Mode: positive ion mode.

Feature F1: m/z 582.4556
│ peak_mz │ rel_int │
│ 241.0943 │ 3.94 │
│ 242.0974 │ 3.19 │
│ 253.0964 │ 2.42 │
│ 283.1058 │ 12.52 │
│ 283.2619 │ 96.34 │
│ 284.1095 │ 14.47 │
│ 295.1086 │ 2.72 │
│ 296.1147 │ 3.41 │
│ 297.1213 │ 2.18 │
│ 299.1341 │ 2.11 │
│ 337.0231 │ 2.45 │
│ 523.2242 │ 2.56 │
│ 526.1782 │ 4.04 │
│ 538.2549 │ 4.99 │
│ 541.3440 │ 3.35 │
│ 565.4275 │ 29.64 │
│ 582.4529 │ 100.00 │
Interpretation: Fragment formulas: 565.4275 C30H61O9+, 283.2619 C18H35O2+. Ion C30H64NO9+, likely [M+NH4]+ of C30H60O9; structure open. RT = 169 s.
Possible structures for C30H60O9 [M+NH4]+ (probability): CCCCCCCCCCCCCCCC(=O)OCCOCCOCCOCCOCCOCCOCCO: 0.49 | none of these: 0.51

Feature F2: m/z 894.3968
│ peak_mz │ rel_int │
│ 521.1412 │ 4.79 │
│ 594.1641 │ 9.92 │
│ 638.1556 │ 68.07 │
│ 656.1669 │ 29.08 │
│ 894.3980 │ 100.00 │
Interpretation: Not annotated. RT = 135 s

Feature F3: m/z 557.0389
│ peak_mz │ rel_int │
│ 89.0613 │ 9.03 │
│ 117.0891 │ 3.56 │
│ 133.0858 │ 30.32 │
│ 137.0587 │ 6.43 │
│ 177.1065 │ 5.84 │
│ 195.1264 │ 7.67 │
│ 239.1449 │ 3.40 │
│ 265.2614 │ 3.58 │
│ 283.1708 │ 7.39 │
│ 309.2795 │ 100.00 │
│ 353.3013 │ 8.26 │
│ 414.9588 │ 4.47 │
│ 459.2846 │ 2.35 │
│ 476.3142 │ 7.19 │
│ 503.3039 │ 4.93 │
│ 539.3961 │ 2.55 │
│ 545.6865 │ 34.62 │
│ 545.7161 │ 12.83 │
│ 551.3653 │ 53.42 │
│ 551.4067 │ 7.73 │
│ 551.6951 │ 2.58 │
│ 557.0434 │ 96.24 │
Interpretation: No confident match or formula. RT = 116 s

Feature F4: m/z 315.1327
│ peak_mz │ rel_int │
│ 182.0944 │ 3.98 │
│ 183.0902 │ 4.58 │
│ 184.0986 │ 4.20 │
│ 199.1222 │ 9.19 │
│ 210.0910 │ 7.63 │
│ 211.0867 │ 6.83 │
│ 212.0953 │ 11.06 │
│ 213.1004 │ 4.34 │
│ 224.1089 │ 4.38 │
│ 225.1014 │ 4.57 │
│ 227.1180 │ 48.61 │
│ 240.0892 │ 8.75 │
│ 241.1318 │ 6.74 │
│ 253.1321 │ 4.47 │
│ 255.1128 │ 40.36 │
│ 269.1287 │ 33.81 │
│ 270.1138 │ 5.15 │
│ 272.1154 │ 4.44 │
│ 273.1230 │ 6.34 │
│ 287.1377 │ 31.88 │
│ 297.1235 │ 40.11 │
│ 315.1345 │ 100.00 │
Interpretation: Peaks explained: 297.1235 C17H17N2O3+, 287.1377 C16H19N2O3+, 269.1287 C16H17N2O2+, 255.1128 C15H15N2O2+, 227.1180 C14H15N2O+, 199.1222 C13H15N2+. The ion is C17H19N2O4+. Class: Tetrapyrroles and derivatives. RT = 21 s

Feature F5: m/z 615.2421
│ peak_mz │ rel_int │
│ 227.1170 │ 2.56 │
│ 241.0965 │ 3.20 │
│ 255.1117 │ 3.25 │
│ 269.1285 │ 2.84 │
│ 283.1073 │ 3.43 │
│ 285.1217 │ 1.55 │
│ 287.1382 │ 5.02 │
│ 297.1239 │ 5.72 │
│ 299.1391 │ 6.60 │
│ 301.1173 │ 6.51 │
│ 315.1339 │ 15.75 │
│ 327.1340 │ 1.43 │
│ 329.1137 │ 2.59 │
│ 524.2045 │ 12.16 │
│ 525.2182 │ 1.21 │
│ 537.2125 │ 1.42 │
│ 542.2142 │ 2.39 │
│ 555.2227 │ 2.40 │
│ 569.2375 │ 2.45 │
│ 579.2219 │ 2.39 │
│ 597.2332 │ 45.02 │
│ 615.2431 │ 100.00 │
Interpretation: Main product ions: 597.2332 C33H33N4O7+, 315.1339 C17H19N2O4+, 299.1391 C17H19N2O3+. Ion C33H35N4O8+, likely [M+H]+ of C33H34N4O8; structure open. Class: Tetrapyrroles and derivatives. RT = 22 s

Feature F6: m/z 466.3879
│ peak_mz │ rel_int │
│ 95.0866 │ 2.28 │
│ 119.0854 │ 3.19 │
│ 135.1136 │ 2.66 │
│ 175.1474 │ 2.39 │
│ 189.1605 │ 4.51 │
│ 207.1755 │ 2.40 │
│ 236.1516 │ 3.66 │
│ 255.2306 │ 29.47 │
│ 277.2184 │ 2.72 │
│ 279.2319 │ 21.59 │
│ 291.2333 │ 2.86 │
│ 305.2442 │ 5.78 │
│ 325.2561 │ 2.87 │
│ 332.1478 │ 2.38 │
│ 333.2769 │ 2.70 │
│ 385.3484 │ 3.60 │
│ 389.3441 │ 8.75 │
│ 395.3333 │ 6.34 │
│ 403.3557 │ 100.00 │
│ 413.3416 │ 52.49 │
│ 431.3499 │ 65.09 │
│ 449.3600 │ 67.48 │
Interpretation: Peaks explained: 449.3600 C28H49O4+, 431.3499 C28H47O3+, 413.3416 C28H45O2+, 403.3557 C27H47O2+, 279.2319 C18H31O2+, 255.2306 C16H31O2+. The ion is C28H52NO4+. RT = 118 s

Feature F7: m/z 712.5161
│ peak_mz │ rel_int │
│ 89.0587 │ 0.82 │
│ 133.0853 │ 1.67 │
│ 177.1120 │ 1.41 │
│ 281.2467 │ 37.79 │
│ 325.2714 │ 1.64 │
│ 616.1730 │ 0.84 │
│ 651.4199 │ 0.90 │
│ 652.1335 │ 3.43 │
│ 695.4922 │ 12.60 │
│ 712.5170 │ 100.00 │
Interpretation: Assigned ions: 695.4922 C36H71O12+, 281.2467 C18H33O2+, 133.0853 C6H13O3+. Ion C36H74NO12+, likely [M+NH4]+ of C36H70O12; structure open. Class: Fatty Acyls. RT = 122 s.
Possible structures for C36H70O12 [M+NH4]+ (probability): CCCCCCC(O)CC=CCCCCCCCC(=O)OCCOCCOCCOCCOCCOCCOCCOCCOCCO (in silico): 0.07 | CCCCCCC=CCCCCCCCC(=O)OCCOCCOCCOCCOCCOCCOCCOCCOCCOCCO (in silico): 0.03 | none of these: 0.90

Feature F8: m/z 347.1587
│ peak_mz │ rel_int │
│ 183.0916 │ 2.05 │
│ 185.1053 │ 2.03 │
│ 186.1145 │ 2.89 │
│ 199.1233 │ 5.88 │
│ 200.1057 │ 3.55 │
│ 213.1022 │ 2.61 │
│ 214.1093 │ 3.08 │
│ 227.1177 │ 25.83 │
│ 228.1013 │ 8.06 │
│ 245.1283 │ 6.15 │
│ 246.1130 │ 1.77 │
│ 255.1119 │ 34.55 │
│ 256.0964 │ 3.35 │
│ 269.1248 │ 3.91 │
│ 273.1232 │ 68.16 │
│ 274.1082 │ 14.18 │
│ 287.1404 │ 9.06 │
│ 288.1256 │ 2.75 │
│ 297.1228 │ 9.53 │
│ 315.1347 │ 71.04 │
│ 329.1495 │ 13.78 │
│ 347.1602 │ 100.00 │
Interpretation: Assigned ions: 329.1495 C18H21N2O4+, 315.1347 C17H19N2O4+, 274.1082 C15H16NO4+, 273.1232 C15H17N2O3+, 255.1119 C15H15N2O2+, 227.1177 C14H15N2O+. The ion is C18H23N2O5+. RT = 21 s

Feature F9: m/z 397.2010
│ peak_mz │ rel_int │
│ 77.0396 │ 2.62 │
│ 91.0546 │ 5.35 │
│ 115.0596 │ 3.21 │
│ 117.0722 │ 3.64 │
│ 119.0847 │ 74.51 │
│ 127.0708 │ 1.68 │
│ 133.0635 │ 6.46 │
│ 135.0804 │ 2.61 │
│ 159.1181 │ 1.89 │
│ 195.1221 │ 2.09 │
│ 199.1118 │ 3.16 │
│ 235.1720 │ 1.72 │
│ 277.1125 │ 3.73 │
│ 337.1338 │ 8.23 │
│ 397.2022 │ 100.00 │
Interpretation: Fragments: 119.0847 C9H11+, 91.0546 C7H7+. The ion is C24H29O5+. RT = 39 s.
Possible structures for C24H30O6 [M+H-H2O]+ (probability): Dimethyldibenzylidene sorbitol, Cc1ccc(C2OC3COC(c4ccc(C)c(C)c4)OC3C(C(O)CO)O2)cc1C: 0.21 | Cc1ccc(C)c(C2OC3COC(c4cc(C)ccc4C)OC3C(C(O)CO)O2)c1: 0.07 | none of these: 0.72

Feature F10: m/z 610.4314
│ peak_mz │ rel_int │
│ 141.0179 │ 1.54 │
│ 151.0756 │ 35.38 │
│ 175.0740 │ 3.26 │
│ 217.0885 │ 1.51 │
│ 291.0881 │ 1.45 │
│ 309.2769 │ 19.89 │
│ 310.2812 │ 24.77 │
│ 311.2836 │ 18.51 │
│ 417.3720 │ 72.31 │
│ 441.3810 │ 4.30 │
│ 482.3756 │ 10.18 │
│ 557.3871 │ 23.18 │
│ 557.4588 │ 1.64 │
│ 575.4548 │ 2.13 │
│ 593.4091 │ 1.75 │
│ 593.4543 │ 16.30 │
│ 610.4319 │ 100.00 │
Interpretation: Peaks explained: 557.3871 C34H53O6+, 417.3720 C28H49O2+, 309.2769 C20H37O2+, 151.0756 C9H11O2+. The ion is C34H60NO8+. Class: Prenol lipids. RT = 172 s

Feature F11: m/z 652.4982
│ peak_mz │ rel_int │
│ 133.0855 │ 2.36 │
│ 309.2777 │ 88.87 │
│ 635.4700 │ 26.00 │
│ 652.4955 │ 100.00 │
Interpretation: Peaks explained: 635.4700 C34H67O10+, 309.2777 C20H37O2+. Ion C34H70NO10+, likely [M+NH4]+ of C34H66O10; structure open. RT = 170 s.
Possible structures for C34H66O10 [M+NH4]+ (probability): CCCCCCCCC=CCCCCCCCC(=O)OCCOCCOCCOCCOCCOCCOCCOCCO: 0.46 | none of these: 0.54

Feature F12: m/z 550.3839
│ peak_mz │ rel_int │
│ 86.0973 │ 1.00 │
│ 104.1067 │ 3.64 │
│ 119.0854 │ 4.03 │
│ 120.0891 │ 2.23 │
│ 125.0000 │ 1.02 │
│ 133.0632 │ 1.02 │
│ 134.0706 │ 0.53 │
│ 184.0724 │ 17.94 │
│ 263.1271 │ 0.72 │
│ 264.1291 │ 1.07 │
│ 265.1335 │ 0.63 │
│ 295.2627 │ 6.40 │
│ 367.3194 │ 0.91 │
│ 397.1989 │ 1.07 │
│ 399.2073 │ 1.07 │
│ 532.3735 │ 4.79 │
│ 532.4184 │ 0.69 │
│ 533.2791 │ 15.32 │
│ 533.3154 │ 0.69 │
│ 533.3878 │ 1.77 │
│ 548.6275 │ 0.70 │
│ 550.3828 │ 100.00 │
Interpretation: Lipid: LPC 20:1 (C28H56NO7P, [M+H]+). The chain is known only by its carbons and double bonds. RT = 159 s

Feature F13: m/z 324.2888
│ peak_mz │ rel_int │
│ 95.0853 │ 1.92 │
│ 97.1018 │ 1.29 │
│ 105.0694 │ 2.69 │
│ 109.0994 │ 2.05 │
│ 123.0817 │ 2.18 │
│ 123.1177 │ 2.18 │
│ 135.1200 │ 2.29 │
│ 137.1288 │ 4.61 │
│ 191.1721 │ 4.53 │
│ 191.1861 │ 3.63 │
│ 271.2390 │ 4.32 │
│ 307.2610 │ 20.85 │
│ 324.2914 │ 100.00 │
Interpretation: Peaks explained: 307.2610 C20H35O2+, 123.1177 C9H15+, 105.0694 C8H9+, 97.1018 C7H13+, 95.0853 C7H11+. The ion is C20H38NO2+. RT = 131 s

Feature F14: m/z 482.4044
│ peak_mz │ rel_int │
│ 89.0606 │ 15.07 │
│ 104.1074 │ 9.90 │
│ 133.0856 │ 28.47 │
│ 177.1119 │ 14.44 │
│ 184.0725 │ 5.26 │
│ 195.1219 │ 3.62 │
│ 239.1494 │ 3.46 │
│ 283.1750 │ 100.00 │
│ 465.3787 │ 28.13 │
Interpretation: Fragments: 465.3787 C25H53O7+, 283.1750 C12H27O7+. Ion C25H56NO7+, likely [M+NH4]+ of C25H52O7; structure open. Class: Organooxygen compounds. RT = 123 s.
Possible structures for C25H52O7 [M+NH4]+ (probability): CCCCCCCCCCCCCOCCOCCOCCOCCOCCOCCO: 0.22 | CCCCCCCCCCCC(C)OCCOCCOCCOCCOCCOCCO (in silico): 0.10 | none of these: 0.68

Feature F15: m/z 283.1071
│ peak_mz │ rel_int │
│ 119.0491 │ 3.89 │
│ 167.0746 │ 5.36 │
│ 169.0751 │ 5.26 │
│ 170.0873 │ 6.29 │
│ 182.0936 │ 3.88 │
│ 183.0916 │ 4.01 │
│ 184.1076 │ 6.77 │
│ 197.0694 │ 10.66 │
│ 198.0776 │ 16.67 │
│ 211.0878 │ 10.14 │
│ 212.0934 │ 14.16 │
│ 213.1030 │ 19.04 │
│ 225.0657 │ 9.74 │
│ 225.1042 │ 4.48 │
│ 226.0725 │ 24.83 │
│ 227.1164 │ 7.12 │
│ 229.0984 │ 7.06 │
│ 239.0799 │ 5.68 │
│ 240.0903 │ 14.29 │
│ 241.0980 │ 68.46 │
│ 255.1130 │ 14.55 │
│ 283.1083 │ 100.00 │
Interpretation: Fragment formulas: 241.0980 C14H13N2O2+, 213.1030 C13H13N2O+. The ion is C16H15N2O3+. RT = 33 s

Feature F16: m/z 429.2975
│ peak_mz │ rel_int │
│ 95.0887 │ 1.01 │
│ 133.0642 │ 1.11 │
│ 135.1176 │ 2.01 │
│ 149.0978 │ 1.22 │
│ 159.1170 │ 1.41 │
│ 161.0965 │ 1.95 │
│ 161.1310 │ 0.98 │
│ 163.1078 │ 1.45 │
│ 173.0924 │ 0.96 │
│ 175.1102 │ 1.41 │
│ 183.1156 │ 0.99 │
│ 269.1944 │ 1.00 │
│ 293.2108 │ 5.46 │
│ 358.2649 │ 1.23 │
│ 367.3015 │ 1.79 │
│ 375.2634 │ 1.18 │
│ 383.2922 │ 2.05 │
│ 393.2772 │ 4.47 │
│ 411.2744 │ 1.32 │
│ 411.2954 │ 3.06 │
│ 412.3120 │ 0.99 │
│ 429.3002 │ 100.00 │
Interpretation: Main product ions: 393.2772 C27H37O2+, 383.2922 C26H39O2+, 367.3015 C26H39O+, 293.2108 C18H29O3+, 161.0965 C11H13O+, 135.1176 C10H15+. The ion is C27H41O4+. RT = 34 s

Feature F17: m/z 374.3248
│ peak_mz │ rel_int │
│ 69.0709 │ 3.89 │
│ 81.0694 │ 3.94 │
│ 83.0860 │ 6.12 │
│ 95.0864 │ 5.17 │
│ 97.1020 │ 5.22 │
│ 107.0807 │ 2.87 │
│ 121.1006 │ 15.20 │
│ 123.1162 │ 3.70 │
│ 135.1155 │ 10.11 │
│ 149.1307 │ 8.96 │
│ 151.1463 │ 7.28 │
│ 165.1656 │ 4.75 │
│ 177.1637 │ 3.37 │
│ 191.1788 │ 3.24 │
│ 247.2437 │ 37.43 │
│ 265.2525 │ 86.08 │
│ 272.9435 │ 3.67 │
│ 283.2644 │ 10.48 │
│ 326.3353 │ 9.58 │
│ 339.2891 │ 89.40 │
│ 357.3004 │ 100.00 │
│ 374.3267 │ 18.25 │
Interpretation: Fragment formulas: 357.3004 C21H41O4+, 339.2891 C21H39O3+, 265.2525 C18H33O+, 121.1006 C9H13+. [M+NH4]+ of MG 18:1, C21H40O4. RT = 174 s

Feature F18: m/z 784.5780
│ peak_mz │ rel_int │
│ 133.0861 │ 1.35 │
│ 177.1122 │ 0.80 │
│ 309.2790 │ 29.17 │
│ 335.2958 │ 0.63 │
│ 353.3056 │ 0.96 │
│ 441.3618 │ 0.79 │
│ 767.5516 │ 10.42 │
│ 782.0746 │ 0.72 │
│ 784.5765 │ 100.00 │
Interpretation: Main product ions: 767.5516 C40H79O13+, 309.2790 C20H37O2+, 133.0861 C6H13O3+. Ion C40H82NO13+, likely [M+NH4]+ of C40H78O13; structure open. RT = 168 s.
Possible structures for C40H78O13 [M+NH4]+ (probability): CCCCCCCCC=CCCCCCCCC(=O)OCCOCCOCCOCCOCCOCCOCCOCCOCCOCCOCCO (in silico): 0.18 | none of these: 0.82

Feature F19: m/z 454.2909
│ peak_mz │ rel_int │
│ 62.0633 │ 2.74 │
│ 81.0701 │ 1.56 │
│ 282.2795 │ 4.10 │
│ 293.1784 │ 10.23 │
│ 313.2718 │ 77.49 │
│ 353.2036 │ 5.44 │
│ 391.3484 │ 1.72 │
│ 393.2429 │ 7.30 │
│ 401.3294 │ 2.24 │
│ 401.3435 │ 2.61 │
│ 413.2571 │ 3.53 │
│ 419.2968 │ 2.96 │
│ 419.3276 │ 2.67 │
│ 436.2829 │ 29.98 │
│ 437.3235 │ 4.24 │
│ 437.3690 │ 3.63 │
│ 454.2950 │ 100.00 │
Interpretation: Main product ions: 436.2829 C21H43NO6P+, 313.2718 C19H37O3+, 282.2795 C18H36NO+. Lipid: LPE 16:0 (C21H44NO7P, [M+H]+). RT = 100 s

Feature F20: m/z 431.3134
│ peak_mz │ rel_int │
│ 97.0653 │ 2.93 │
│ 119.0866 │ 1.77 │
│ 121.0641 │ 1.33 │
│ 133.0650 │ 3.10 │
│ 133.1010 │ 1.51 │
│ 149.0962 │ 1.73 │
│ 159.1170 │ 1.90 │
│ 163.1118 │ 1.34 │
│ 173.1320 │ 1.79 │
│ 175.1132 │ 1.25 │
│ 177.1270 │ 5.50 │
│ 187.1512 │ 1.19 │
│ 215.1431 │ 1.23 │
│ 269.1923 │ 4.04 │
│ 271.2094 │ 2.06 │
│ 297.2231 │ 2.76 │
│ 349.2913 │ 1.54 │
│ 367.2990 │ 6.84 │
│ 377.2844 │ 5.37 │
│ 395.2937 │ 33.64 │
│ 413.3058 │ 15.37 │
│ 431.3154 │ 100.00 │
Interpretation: The precursor loses H2O (water) to 413.3058, H4O2 (two waters) to 395.2937. C27H42O4, [M+H]+: CC(CCCC(C)C1CCC2C3C(O)CC4=CC(=O)CCC4(C)C3CCC12C)C(=O)O or an isomer (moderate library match). Ambiguous: CC(CCCC(C)C1CCC2C3C(O)C=C4CC(=O)CCC4(C)C3CCC12C)C(=O)O fits too. RT = 42 s

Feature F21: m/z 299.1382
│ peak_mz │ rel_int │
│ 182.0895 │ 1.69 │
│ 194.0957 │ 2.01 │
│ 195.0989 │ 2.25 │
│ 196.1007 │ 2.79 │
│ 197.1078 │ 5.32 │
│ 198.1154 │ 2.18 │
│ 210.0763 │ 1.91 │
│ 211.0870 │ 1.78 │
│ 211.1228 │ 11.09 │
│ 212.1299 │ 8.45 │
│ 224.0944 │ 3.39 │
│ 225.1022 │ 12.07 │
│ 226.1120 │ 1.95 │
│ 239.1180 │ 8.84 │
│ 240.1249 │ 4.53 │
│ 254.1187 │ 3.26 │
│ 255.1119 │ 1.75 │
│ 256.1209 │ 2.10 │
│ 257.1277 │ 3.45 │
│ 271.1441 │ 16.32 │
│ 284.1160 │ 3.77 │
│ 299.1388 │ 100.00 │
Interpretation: Peaks explained: 271.1441 C16H19N2O2+, 239.1180 C15H15N2O+, 225.1022 C14H13N2O+, 211.1228 C14H15N2+. The ion is C17H19N2O3+. RT = 23 s

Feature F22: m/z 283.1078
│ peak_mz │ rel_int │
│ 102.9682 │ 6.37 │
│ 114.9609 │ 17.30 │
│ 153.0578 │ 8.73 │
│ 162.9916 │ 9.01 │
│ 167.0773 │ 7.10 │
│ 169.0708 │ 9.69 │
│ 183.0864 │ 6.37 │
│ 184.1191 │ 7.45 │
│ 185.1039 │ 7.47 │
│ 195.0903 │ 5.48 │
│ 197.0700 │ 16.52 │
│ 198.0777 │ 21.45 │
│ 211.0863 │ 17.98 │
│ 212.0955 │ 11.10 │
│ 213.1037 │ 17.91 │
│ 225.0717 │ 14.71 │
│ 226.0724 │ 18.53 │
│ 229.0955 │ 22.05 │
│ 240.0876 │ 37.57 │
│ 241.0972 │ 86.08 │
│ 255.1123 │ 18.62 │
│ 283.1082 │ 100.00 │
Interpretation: Assigned ions: 255.1123 C15H15N2O2+, 241.0972 C14H13N2O2+, 229.0955 C13H13N2O2+. The ion is C16H15N2O3+. RT = 97 s

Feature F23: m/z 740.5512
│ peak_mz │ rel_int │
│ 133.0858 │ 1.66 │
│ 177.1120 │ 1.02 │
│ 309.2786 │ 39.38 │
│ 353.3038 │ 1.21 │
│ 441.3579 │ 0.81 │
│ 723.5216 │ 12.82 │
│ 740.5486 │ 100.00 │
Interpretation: Assigned ions: 723.5216 C38H75O12+, 309.2786 C20H37O2+. Ion C38H78NO12+, likely [M+NH4]+ of C38H74O12; structure open. RT = 171 s.
Possible structures for C38H74O12 [M+NH4]+ (probability): CCCCCCCCC=CCCCCCCCC(=O)OCCOCCOCCOCCOCCOCCOCCOCCOCCOCCO (in silico): 0.19 | none of these: 0.81

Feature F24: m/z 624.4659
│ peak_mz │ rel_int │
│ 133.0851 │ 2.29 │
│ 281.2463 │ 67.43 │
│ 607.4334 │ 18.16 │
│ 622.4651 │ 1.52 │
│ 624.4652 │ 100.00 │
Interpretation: Ion C32H66NO10+, likely [M+NH4]+ of C32H62O10; structure open. Class: Fatty Acyls. RT = 125 s.
Possible structures for C32H62O10 [M+NH4]+ (probability): CCCCCCC=CCCCCCCCC(=O)OCCOCCOCCOCCOCCOCCOCCOCCO (in silico): 0.18 | none of these: 0.82

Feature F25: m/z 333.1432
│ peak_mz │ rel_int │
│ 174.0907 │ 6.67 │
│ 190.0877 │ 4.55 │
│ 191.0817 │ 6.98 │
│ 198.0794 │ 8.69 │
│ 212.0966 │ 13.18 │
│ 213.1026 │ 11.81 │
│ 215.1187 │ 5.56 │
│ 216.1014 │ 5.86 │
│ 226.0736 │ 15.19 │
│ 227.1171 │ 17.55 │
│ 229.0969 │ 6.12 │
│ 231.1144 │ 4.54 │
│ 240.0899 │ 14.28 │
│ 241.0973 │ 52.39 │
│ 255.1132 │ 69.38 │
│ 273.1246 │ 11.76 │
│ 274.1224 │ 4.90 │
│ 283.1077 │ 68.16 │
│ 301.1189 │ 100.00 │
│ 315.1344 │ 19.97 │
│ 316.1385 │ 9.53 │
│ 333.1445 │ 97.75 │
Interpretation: Fragments: 301.1189 C16H17N2O4+, 283.1077 C16H15N2O3+, 255.1132 C15H15N2O2+, 241.0973 C14H13N2O2+. Ion C17H21N2O5+, likely [M+H]+ of C17H20N2O5; structure open. RT = 21 s

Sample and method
Species: Homo sapiens
Clinical group: Coats disease
Project: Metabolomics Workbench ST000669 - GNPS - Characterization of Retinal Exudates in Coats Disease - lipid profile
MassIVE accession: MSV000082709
